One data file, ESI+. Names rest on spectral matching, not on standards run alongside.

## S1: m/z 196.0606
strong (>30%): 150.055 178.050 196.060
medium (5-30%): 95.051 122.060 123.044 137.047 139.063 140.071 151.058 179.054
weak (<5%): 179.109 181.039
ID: Likely formula C9H9NO4 ([M+H]+, ion C9H10NO4+). Confidence 0.92. Retention time: 0.1 min.
Annotated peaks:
- 196.060 = C9H10NO4+ precursor
- 178.050 = C9H8NO3+ (loss of H2O)
- 150.055 = C8H8NO2+ (loss of CH2O2)
- 140.071 = C7H10NO2+ (loss of C2O2)
- 123.044 = C7H7O2+ (loss of C2H3NO2)
- 122.060 = C7H8NO+ (loss of C2H2O3)
Ranked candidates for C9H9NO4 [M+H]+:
- 2-Hydroxy-7-methoxy-2H-1,4-benzoxazin-3(4H)-one, COc1ccc2c(c1)OC(O)C(=O)N2: 0.37
- none of these: 0.63

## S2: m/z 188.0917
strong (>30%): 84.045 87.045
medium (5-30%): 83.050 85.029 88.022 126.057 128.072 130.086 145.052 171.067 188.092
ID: The ion is C8H14NO4+. Confidence 0.98. Retention time: 0.1 min.
Annotated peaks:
- 188.092 = C8H14NO4+ precursor
- 130.086 = C6H12NO2+ (loss of C2H2O2)
- 87.045 = C4H7O2+
- 85.029 = C4H5O2+
- 84.045 = C4H6NO+
- 83.050 = C5H7O+

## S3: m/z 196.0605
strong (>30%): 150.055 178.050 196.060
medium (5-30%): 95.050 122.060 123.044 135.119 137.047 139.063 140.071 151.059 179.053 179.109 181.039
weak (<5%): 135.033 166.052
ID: Likely formula C9H9NO4 ([M+H]+, ion C9H10NO4+). Confidence 0.92. Retention time: 0.2 min.
Annotated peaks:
- 196.060 = C9H10NO4+ precursor
- 178.050 = C9H8NO3+ (loss of H2O)
- 150.055 = C8H8NO2+ (loss of CH2O2)
- 140.071 = C7H10NO2+ (loss of C2O2)
- 137.047 = C7H7NO2+•
- 123.044 = C7H7O2+ (loss of C2H3NO2)
- 122.060 = C7H8NO+ (loss of C2H2O3)
- 95.050 = C6H7O+
Ranked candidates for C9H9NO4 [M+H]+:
- 2-Hydroxy-7-methoxy-2H-1,4-benzoxazin-3(4H)-one, COc1ccc2c(c1)OC(O)C(=O)N2: 0.37
- none of these: 0.63

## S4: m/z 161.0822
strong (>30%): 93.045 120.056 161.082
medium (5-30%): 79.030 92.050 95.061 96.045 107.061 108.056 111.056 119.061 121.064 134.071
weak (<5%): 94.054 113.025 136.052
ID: The ion is C8H9N4+. Confidence 1.00. Retention time: 0.3 min.
Annotated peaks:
- 161.082 = C8H9N4+ precursor
- 134.071 = C7H8N3+ (loss of HCN)
- 121.064 = C6H7N3+•
- 120.056 = C6H6N3+ (loss of C2H3N)
- 119.061 = C7H7N2+ (loss of CH2N2)
- 108.056 = C5H6N3+ (loss of C3H3N)
- 107.061 = C6H7N2+ (loss of C2H2N2)
- 95.061 = C5H7N2+ (loss of C3H2N2)
- 93.045 = C5H5N2+ (loss of C3H4N2)
- 92.050 = C6H6N+ (loss of C2H3N3)
- 79.030 = C4H3N2+ (loss of C4H6N2)

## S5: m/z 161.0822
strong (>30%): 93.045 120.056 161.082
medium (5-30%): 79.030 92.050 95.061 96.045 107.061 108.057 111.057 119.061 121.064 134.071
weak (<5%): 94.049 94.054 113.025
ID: The ion is C8H9N4+. Confidence 1.00. Retention time: 0.4 min.
Annotated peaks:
- 161.082 = C8H9N4+ precursor
- 134.071 = C7H8N3+ (loss of HCN)
- 121.064 = C6H7N3+•
- 120.056 = C6H6N3+ (loss of C2H3N)
- 119.061 = C7H7N2+ (loss of CH2N2)
- 107.061 = C6H7N2+ (loss of C2H2N2)
- 95.061 = C5H7N2+ (loss of C3H2N2)
- 93.045 = C5H5N2+ (loss of C3H4N2)
- 92.050 = C6H6N+ (loss of C2H3N3)
- 79.030 = C4H3N2+ (loss of C4H6N2)

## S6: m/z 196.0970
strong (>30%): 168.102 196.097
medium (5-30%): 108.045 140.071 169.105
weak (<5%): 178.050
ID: The ion is C10H14NO3+. Confidence 0.98. Retention time: 0.6 min.
Annotated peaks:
- 196.097 = C10H14NO3+ precursor
- 168.102 = C9H14NO2+ (loss of CO)
- 140.071 = C7H10NO2+ (loss of C3H4O)
- 108.045 = C6H6NO+ (loss of C4H8O2)

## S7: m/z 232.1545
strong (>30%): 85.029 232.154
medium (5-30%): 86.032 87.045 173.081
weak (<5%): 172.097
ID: CAR 4:0, C11H21NO4, [M+H]+ (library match). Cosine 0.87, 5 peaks. Retention time: 0.6 min.
Annotated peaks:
- 232.154 = C11H22NO4+ precursor
- 173.081 = C8H13O4+ (loss of C3H9N)
- 85.029 = C4H5O2+

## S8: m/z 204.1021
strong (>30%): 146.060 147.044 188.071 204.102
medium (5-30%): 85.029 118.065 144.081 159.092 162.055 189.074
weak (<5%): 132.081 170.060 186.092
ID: The ion is C12H14NO2+. Confidence 1.00. Retention time: 0.6 min.
Annotated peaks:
- 204.102 = C12H14NO2+ precursor
- 188.071 = C11H10NO2+ (loss of CH4)
- 186.092 = C12H12NO+ (loss of H2O)
- 170.060 = C11H8NO+ (loss of CH6O)
- 162.055 = C9H8NO2+ (loss of C3H6)
- 147.044 = C9H7O2+ (loss of C3H7N)
- 146.060 = C9H8NO+ (loss of C3H6O)
- 144.081 = C10H10N+ (loss of C2H4O2)
- 132.081 = C9H10N+ (loss of C3H4O2)
- 118.065 = C8H8N+ (loss of C4H6O2)
- 85.029 = C4H5O2+

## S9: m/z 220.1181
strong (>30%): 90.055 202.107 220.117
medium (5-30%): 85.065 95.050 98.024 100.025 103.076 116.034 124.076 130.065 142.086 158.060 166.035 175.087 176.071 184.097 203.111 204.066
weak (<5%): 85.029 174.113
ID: [M+H]+ of C9H17NO5. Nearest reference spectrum pantothenic acid, CC(C)(CO)C(O)C(=O)NCCC(=O)O; the fit is partial, so an isomer is as likely. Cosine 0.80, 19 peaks. Retention time: 0.6 min.
Annotated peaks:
- 220.117 = C9H18NO5+ precursor
- 202.107 = C9H16NO4+ (loss of H2O)
- 184.097 = C9H14NO3+ (loss of 2 H2O)
- 174.113 = C8H16NO3+ (loss of CH2O2)
- 142.086 = C7H12NO2+ (loss of C2H6O3)
- 124.076 = C7H10NO+ (loss of C2H8O4)
- 116.034 = C4H6NO3+
- 103.076 = C5H11O2+
- 98.024 = C4H4NO2+
- 95.050 = C6H7O+
- 90.055 = C3H8NO2+
- 85.065 = C5H9O+

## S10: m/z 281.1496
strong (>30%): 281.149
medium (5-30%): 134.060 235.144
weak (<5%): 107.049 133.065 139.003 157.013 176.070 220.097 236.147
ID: Best ion formula, uncertain: C14H21N2O4+. Confidence 0.90. Retention time: 0.6 min.
Annotated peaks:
- 281.149 = C14H21N2O4+ precursor
- 235.144 = C13H19N2O2+ (loss of CH2O2)
- 220.097 = C12H14NO3+ (loss of C2H7NO)
- 176.070 = C10H10NO2+
- 134.060 = C8H8NO+
- 133.065 = C9H9O+
- 107.049 = C7H7O+

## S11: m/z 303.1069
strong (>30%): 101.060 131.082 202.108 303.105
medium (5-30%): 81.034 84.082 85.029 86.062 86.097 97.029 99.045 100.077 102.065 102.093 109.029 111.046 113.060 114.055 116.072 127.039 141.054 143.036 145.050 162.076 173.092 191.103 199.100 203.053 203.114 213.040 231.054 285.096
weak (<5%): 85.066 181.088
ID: The ion is C13H19O8+. This ion alone may not settle the call. Confidence 0.96. Retention time: 0.6 min.
Annotated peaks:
- 303.105 = C13H19O8+ precursor
- 285.096 = C13H17O7+ (loss of H2O)
- 213.040 = C9H9O6+ (loss of C4H10O2)
- 145.050 = C6H9O4+
- 141.054 = C7H9O3+
- 127.039 = C6H7O3+
- 113.060 = C6H9O2+
- 109.029 = C6H5O2+
- 101.060 = C5H9O2+
- 99.045 = C5H7O2+
- 97.029 = C5H5O2+
- 85.029 = C4H5O2+
- 81.034 = C5H5O+

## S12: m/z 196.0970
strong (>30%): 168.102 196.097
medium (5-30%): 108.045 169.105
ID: The ion is C10H14NO3+. Confidence 1.00. Retention time: 0.6 min.
Annotated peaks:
- 196.097 = C10H14NO3+ precursor
- 168.102 = C9H14NO2+ (loss of CO)
- 108.045 = C6H6NO+ (loss of C4H8O2)

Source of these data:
Organism or sample type: Zea mays
Acquired on: Q-Exactive
Health: infected
Method: Q-Exactive LC-MS/MS
Data set: 3D-Maize I
Tags: Maize, Metabolomics, LC-MS/MS
